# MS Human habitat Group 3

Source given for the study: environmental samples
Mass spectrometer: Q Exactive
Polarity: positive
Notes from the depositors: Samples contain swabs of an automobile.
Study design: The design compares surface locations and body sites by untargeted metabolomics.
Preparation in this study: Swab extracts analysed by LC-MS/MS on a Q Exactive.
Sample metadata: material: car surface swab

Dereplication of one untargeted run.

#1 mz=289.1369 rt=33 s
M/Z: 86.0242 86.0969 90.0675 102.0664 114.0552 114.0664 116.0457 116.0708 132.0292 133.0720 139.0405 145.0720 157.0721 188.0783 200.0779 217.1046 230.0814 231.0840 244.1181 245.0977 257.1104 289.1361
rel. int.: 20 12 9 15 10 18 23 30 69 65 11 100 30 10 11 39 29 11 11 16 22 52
label: [C3H4NO2+] - - [C3H8N3O+] - [C4H8N3O+] [C3H6N3O2+] - - - - [C4H9N4O2+] [C5H9N4O2+] [C5H10N5O3+] [C6H10N5O3+ (loss of C2H7N3O)] [C6H13N6O3+ (loss of C2H4N2O)] - - - - - [C8H17N8O4+ precursor]
Which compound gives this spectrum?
Ion formula C8H17N8O4+; adduct and structure open. Confidence 0.98.

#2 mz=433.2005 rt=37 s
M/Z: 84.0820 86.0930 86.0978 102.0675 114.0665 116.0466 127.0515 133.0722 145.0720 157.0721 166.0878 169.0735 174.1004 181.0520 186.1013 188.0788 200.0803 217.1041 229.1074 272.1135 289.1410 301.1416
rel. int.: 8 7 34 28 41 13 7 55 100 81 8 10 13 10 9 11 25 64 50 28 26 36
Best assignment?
No confident match or formula.

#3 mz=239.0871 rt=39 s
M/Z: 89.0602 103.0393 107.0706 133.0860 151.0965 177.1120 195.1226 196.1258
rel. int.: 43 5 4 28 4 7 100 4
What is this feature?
Not annotated.

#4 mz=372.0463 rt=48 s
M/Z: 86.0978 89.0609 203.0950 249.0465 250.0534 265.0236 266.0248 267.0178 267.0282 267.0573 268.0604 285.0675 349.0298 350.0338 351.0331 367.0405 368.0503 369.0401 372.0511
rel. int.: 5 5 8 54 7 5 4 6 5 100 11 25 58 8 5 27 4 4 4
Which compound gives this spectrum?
Unassigned.

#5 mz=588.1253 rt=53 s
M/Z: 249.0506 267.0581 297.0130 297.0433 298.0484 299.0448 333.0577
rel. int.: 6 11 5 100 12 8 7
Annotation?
No confident match or formula.

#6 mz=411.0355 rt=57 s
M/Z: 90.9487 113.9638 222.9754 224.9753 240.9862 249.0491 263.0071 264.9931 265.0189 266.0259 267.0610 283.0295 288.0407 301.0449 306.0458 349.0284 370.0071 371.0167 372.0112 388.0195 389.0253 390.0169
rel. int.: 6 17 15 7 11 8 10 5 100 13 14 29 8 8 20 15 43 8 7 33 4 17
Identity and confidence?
Unassigned.

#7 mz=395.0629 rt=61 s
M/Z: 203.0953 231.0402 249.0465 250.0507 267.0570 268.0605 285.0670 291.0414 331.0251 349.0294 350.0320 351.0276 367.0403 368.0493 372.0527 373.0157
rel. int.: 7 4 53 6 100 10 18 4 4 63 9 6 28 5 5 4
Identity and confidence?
Unassigned.

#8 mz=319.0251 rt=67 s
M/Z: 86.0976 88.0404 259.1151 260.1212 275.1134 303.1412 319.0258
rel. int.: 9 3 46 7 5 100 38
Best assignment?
Not annotated.

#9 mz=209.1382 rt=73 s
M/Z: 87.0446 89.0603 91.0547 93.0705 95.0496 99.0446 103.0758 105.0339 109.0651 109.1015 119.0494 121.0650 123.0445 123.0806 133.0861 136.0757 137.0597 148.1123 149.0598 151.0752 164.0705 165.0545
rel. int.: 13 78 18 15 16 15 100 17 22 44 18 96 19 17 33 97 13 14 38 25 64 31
label: [C4H7O2+] [C4H9O2+] [C7H7+] [C7H9+] [C6H7O+] [C5H7O2+] [C5H11O2+] - [C7H9O+] [C8H13+] - [C8H9O+ (loss of CH12O4)] - [C8H11O+ (loss of CH10O4)] - - - - - - - -
Best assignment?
C9H21O5+; most likely C9H20O5 as [M+H]+. No structure assigned. Confidence 0.99.
Structure candidates for C9H20O5 [M+H]+, most likely first: 0.42 COCCOCCOCCOCCO; 0.58 not listed

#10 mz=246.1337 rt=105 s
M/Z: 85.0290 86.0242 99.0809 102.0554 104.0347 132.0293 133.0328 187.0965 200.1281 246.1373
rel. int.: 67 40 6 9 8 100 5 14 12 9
label: [C4H5O2+] [C3H4NO2+] [C6H11O+] [C4H8NO2+] [C3H6NO3+] [C4H6NO4+] - [C9H15O4+ (loss of C2H5NO)] [C10H18NO3+ (loss of CH2O2)] -
Annotation?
Level 3: CAR 4:1;O | C11H19NO5 | [M+H]+. The places of the oxygens and of any double bond are not determined.

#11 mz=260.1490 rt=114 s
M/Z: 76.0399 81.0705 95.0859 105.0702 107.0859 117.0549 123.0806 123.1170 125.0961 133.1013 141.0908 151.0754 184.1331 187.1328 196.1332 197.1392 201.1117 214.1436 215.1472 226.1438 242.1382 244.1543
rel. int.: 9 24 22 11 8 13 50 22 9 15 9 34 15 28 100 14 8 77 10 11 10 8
label: [C2H6NO2+] [C6H9+] [C7H11+] [C8H9+] [C8H11+] [C5H9O3+] [C8H11O+] [C9H15+] [C8H13O+] - [C8H13O2+] [C9H11O2+] [C10H18NO2+ (loss of C2H4O3)] [C10H19O3+ (loss of C2H3NO2)] [C11H18NO2+ (loss of CH2O2 + H2O)] - [C10H17O4+ (loss of C2H5NO)] [C11H20NO3+ (loss of CH2O2)] - - [C12H20NO4+ (loss of H2O)] -
What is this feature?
C12H22NO5+; most likely C12H21NO5 as [M+H]+. No structure assigned. Confidence 0.92.
Structure candidates for C12H21NO5 [M+H]+, most likely first: 0.06 10-(carboxymethylamino)-10-oxodecanoic acid, O=C(O)CCCCCCCCC(=O)NCC(=O)O; 0.04 CC(NC(=O)CCCCCCCC(=O)O)C(=O)O (in silico); 0.90 not listed

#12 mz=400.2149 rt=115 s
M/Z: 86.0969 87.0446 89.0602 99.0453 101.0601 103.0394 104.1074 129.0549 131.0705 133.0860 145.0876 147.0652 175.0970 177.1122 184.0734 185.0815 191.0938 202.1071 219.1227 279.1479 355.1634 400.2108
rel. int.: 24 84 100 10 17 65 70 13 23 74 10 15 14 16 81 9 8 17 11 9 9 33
label: [C5H12N+] [C4H7O2+] - - [C5H9O2+] [C4H7O3+] [C5H14NO+] [C6H9O3+] [C6H11O3+] - - [C6H11O4+] [C8H15O4+] - [C9H12O4+•] [C9H13O4+] - [C9H16NO4+] [C10H19O5+] - - -
Which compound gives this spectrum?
Level 4: C20H33NO5S | [M+H]+.

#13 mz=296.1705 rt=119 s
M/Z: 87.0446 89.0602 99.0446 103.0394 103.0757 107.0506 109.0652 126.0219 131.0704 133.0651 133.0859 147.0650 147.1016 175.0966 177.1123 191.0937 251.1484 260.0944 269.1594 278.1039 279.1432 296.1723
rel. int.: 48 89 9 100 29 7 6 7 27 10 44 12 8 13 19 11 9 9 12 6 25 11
label: [C4H7O2+] [C4H9O2+] [C5H7O2+] [C4H7O3+] [C5H11O2+] - [C7H9O+] - [C6H11O3+] [C9H9O+] - [C6H11O4+] [C7H15O3+] [C8H15O4+] - [C11H13NO2+•] [C11H23O6+ (loss of CH3NO)] - [C11H25O7+ (loss of HCN)] - [C12H23O7+ (loss of NH3)] [C12H26NO7+ precursor]
Which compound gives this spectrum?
C12H26NO7+; most likely C12H22O7 as [M+NH4]+. No structure assigned. Confidence 0.95.
Structure candidates for C12H22O7 [M+NH4]+, most likely first: 0.49 1,4,7,10,13,16-hexaoxacyclooctadecan-2-one, O=C1COCCOCCOCCOCCOCCO1; 0.51 not listed

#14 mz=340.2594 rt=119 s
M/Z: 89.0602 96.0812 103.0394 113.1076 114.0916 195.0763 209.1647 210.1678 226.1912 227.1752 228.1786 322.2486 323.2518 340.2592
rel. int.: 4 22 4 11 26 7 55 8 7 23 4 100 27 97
label: - [C6H10N+] [C4H7O3+] [C6H13N2+] [C6H12NO+] - [C12H21N2O+] - [C12H24N3O+] [C12H23N2O2+] - [C18H32N3O2+ (loss of H2O)] - [C18H34N3O3+ precursor]
What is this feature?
Ion formula C18H34N3O3+; adduct and structure open. Confidence 1.00.

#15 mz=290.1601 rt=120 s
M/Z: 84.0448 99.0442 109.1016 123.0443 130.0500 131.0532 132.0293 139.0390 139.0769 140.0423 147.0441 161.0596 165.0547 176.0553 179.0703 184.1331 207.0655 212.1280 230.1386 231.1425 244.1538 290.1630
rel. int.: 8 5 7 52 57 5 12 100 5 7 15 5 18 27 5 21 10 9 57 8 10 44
label: [C4H6NO+] [C5H7O2+] [C8H13+] [C7H7O2+] [C5H8NO3+] - [C4H6NO4+] [C7H7O3+] - - [C9H7O2+] [C10H9O2+] - [C6H10NO5+] [C10H11O3+] [C10H18NO2+] - [C11H18NO3+ (loss of C2H6O3)] [C11H20NO4+ (loss of C2H4O2)] - [C12H22NO4+ (loss of CH2O2)] [C13H24NO6+ precursor]
Best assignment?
C13H24NO6+; most likely C13H23NO6 as [M+H]+. No structure assigned. Class: Carboxylic acids and derivatives. Confidence 0.96.

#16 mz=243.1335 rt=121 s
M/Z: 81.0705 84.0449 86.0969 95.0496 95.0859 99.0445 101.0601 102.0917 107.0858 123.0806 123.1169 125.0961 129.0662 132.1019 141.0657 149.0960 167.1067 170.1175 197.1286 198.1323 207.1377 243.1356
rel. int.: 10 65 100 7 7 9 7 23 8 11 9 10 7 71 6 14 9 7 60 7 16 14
label: [C6H9+] [C4H6NO+] [C5H12N+] [C6H7O+] [C7H11+] [C5H7O2+] [C5H9O2+] [C5H12NO+] [C8H11+] [C8H11O+] [C9H15+] [C8H13O+] [C5H9N2O2+] [C6H14NO2+] [C6H9N2O2+] [C10H13O+ (loss of CH6N2O3)] [C10H15O2+ (loss of CH4N2O2)] [C9H16NO2+ (loss of C2H3NO2)] [C10H17N2O2+ (loss of CH2O2)] - - [C11H19N2O4+ precursor]
Annotation?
C11H19N2O4+; most likely C11H18N2O4 as [M+H]+. No structure assigned. Confidence 0.92.
Structure candidates for C11H18N2O4 [M+H]+, most likely first: 0.13 Pyroglutamylleucine, CC(C)CC(NC(=O)C1CCC(=O)N1)C(=O)O; 0.03 CC(C)CC1NC(=O)C(CCC(=O)O)NC1=O; 0.84 not listed

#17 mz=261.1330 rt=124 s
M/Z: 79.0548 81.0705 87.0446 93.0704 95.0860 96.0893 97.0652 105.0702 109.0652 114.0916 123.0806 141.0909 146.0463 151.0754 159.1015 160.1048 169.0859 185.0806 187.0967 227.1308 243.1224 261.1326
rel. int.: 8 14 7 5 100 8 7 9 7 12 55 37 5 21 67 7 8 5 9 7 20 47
label: [C6H7+] [C6H9+] [C4H7O2+] [C7H9+] [C7H11+] - [C6H9O+] [C8H9+] [C7H9O+] - [C8H11O+] [C8H13O2+] - [C9H11O2+] [C8H15O3+] - [C9H13O3+ (loss of C3H8O3)] [C9H13O4+ (loss of C3H8O2)] [C9H15O4+ (loss of C3H6O2)] - [C12H19O5+ (loss of H2O)] [C12H21O6+ precursor]
What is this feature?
Best ion formula, uncertain: C12H21O6+. Confidence 0.63.

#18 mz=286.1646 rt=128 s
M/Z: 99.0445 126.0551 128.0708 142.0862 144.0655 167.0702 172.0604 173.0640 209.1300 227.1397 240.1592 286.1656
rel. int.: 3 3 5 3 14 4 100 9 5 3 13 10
label: - - [C6H10NO2+] - [C6H10NO3+] [C9H11O3+] [C7H10NO4+] - - - [C13H22NO3+ (loss of CH2O2)] [C14H24NO5+ precursor]
Best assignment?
C14H24NO5+; most likely C14H23NO5 as [M+H]+. No structure assigned. Class: Carboxylic acids and derivatives. Confidence 0.92.

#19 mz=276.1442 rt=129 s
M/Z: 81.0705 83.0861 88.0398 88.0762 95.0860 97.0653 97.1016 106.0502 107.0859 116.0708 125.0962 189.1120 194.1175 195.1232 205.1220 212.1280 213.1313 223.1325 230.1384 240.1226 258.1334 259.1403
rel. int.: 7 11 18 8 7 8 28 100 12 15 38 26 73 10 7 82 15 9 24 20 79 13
label: [C6H9+] [C6H11+] [C3H6NO2+] [C4H10NO+] [C7H11+] [C6H9O+] [C7H13+] [C3H8NO3+] [C8H11+] [C5H10NO2+] [C8H13O+] [C9H17O4+ (loss of C3H5NO2)] [C11H16NO2+ (loss of CH6O4)] - - [C11H18NO3+ (loss of CH2O2 + H2O)] - - [C11H20NO4+ (loss of CH2O2)] [C12H18NO4+ (loss of 2 H2O)] [C12H20NO5+ (loss of H2O)] -
What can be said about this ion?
C12H22NO6+; most likely C12H21NO6 as [M+H]+. No structure assigned. Confidence 0.99.
Structure candidates for C12H21NO6 [M+H]+, most likely first: 0.16 O=C(O)CCCCCCCC(=O)NC(CO)C(=O)O (in silico); 0.84 not listed

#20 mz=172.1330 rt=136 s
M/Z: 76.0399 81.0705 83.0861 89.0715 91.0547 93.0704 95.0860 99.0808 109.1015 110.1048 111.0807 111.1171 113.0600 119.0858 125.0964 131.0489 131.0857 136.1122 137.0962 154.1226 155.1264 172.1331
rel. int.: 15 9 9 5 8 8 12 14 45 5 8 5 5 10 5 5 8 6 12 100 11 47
label: [C2H6NO2+ (loss of C7H12)] [C6H9+ (loss of C3H9NO2)] [C6H11+ (loss of C3H7NO2)] - [C7H7+ (loss of C2H11NO2)] [C7H9+ (loss of C2H9NO2)] [C7H11+ (loss of C2H7NO2)] [C6H11O+ (loss of C3H7NO)] [C8H13+ (loss of CH5NO2)] - [C7H11O+ (loss of C2H7NO)] [C8H15+ (loss of CH3NO2)] [C6H9O2+ (loss of C3H9N)] [C9H11+ (loss of 2 H2O + NH3)] [C8H13O+ (loss of CH5NO)] - - [C9H14N+ (loss of 2 H2O)] [C9H13O+ (loss of H2O + NH3)] [C9H16NO+ (loss of H2O)] - [C9H18NO2+ precursor]
Annotation?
Ion formula C9H18NO2+; adduct and structure open. Confidence 1.00.

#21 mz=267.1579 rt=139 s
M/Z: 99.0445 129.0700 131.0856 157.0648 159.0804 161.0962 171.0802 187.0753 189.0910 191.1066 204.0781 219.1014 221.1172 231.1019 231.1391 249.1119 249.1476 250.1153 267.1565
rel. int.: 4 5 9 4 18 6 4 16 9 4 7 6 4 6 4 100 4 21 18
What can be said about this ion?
No annotation.

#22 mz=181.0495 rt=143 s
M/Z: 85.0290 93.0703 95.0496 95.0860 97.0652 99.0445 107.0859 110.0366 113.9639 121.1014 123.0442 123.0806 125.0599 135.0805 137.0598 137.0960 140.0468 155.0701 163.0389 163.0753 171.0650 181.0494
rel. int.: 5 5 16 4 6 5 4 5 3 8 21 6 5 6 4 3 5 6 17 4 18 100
label: [C4H5O2+ (loss of C5H4O2)] [C7H9+ (loss of C2O4)] [C6H7O+ (loss of C3H2O3)] - [C6H9O+ (loss of C3O3)] [C5H7O2+ (loss of C4H2O2)] - [C6H6O2+•] - - [C7H7O2+ (loss of C2H2O2)] - [C7H9O2+ (loss of C2O2)] - [C8H9O2+ (loss of CO2)] - [C7H8O3+•] - [C9H7O3+ (loss of H2O)] - - [C9H9O4+ precursor]
Identity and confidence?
Ion formula C9H9O4+; adduct and structure open. Possibly formed in the source. Confidence 1.00.

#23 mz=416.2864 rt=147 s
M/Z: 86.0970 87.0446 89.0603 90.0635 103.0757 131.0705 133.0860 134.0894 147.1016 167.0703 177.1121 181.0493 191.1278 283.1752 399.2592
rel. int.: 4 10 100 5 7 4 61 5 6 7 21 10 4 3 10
label: - [C4H7O2+] [C4H9O2+] - [C5H11O2+] [C6H11O3+] - - [C7H15O3+] [C9H11O3+] - [C9H9O4+] - - [C18H39O9+ (loss of NH3)]
Identity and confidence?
C18H42NO9+; most likely C18H38O9 as [M+NH4]+. No structure assigned. Class: Organooxygen compounds. Confidence 0.97.
Structure candidates for C18H38O9 [M+NH4]+, most likely first: 0.13 CC(O)COC(C)COCCOCCOCCOCCOCCOCCO (in silico); 0.05 COCCOCCOCCOCCOCCOCCOCCOCCCO; 0.05 COCCOCCOCCOCCOCCOCCOCCOCCOC; 0.03 CC(CO)OCC(C)OCCOCCOCCOCCOCCOCCO (in silico); 0.74 not listed

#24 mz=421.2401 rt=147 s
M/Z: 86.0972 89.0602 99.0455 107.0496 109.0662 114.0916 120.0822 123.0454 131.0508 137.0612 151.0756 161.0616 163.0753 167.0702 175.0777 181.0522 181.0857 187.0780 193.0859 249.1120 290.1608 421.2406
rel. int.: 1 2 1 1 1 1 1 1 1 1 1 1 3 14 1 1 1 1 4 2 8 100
label: - [C4H9O2+] - [C7H7O+] - - - - - - [C9H11O2+] - [C10H11O2+] [C9H11O3+] - - [C10H13O3+] - [C11H13O3+] - - [C18H38NaO9+ precursor]
Annotation?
C18H38NaO9+; most likely C18H38O9 as [M+Na]+. No structure assigned. Class: Organooxygen compounds. This ion alone may not settle the call. Confidence 0.92.

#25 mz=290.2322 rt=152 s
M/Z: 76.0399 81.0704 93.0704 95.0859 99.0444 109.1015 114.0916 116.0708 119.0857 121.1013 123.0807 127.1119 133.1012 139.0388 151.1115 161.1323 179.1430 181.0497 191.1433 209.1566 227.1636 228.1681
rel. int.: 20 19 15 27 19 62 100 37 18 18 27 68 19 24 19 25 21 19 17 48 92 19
label: - [C6H9+] [C7H9+] [C7H11+] [C5H7O2+] [C8H13+] - - [C9H11+] [C9H13+] [C8H11O+] [C8H15O+] - - [C10H15O+] [C12H17+] [C12H19O+] - [C13H19O+ (loss of C2H13NO3)] - [C13H23O3+ (loss of C2H9NO)] -
Which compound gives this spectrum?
Ion formula C15H32NO4+; adduct and structure open. Confidence 0.96.
